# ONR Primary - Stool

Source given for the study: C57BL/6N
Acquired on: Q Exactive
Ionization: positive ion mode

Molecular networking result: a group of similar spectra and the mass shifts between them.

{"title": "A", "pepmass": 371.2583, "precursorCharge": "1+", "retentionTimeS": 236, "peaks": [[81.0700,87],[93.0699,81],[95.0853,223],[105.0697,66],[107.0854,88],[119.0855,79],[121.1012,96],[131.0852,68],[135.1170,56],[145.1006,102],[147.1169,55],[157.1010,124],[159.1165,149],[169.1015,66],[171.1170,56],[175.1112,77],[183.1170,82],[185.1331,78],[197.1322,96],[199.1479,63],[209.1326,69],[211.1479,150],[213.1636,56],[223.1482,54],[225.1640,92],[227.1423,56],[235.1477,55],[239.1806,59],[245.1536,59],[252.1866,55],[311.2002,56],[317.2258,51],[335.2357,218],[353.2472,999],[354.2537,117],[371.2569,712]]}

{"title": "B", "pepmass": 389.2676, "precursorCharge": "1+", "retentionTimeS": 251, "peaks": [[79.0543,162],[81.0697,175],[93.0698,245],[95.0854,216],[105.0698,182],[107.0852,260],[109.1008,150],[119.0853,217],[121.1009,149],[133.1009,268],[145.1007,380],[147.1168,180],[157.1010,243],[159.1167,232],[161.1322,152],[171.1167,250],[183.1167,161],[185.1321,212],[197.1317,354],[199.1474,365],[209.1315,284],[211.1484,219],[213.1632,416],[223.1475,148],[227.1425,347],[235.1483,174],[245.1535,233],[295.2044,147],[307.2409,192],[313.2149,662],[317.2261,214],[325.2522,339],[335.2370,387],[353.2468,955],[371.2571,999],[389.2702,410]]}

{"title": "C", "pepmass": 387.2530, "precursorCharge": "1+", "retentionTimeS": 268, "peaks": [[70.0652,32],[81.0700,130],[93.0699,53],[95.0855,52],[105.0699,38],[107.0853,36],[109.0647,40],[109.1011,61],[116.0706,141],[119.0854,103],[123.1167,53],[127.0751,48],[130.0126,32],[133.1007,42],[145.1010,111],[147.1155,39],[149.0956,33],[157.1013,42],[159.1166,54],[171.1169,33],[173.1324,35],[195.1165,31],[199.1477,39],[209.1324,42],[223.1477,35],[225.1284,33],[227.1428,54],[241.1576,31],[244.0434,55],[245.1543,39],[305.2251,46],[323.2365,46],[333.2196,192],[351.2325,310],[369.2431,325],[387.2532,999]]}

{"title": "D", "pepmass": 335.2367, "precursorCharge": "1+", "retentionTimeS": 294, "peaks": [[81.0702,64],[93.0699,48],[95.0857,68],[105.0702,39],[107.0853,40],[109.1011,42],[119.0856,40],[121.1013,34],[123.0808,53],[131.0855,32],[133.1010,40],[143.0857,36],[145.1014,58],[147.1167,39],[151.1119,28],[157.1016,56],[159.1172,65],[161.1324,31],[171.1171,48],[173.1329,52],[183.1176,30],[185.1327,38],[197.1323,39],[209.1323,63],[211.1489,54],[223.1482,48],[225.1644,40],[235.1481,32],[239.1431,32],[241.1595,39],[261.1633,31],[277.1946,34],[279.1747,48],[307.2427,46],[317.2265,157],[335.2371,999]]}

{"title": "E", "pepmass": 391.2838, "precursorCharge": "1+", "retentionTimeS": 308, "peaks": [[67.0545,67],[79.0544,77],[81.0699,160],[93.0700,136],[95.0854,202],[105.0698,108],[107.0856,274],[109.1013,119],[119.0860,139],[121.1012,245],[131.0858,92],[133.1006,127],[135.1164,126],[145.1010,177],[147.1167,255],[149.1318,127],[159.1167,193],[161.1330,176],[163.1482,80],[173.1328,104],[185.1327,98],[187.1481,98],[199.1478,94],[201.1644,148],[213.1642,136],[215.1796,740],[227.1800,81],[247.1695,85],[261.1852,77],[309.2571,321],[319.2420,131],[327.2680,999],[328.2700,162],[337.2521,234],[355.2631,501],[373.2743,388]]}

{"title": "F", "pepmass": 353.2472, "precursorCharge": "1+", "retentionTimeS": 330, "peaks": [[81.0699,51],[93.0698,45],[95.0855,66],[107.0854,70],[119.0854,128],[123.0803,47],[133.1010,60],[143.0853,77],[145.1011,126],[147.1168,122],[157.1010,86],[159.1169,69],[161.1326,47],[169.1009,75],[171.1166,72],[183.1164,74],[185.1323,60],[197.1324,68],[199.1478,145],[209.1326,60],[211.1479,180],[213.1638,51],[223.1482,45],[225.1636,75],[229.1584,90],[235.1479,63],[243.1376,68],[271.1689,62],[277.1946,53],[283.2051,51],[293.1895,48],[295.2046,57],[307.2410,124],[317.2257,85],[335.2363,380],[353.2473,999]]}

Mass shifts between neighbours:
E = B +H2 (2.0161)
B = F +H4O2 (36.0204)
B = C +H2 (2.0146)
F = D +H2O (18.0105)
A = F +H2O (18.0111)

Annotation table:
E: [M+H]+ of 12-Ketolithocholic acid (C24H38O4); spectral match. CC(CCC(=O)O)C1CCC2C3CCC4CC(O)CCC4(C)C3CC(=O)C12C
B: Composition C24H37O4+; not identified further.
F: Main product ions: 335.2363 C24H31O+, 211.1479 C16H19+, 199.1478 C15H19+, 119.0854 C9H11+. Composition C24H33O2+; not identified further. Class: Steroids and steroid derivatives.
C: Composition C24H35O4+; not identified further. Class: Steroids and steroid derivatives.
D: Composition C24H31O+; not identified further. May be an in-source fragment.
A: Fragments: 353.2472 C24H33O2+, 95.0853 C7H11+. Composition C24H35O3+; not identified further. Class: Steroids and steroid derivatives.
